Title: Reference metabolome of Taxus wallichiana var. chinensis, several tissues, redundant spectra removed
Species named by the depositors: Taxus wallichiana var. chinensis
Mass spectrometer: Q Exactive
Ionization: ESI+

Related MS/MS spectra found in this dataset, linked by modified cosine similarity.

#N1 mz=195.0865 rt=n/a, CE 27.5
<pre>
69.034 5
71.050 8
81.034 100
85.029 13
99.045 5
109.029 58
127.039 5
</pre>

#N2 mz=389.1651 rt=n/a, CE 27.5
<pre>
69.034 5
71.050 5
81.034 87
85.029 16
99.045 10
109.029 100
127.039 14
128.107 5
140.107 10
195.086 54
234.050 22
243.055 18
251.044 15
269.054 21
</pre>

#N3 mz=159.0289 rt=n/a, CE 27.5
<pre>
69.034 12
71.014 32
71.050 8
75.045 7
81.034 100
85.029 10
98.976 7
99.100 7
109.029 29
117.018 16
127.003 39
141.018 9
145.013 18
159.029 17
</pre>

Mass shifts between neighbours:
N2 = N1 +C7H14O6 (194.079)
N1 = N3 +CH8O (36.058)

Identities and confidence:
N1: C7H14O6, [M+H]+: Quebrachitol or an isomer (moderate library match). COC1C(O)C(O)C(O)C(O)C1O
N2: Fragment formulas: 109.029 C6H5O2+, 81.034 C5H5O+. The ion is C14H29O12+.
N3: The ion is C6H7O5+.
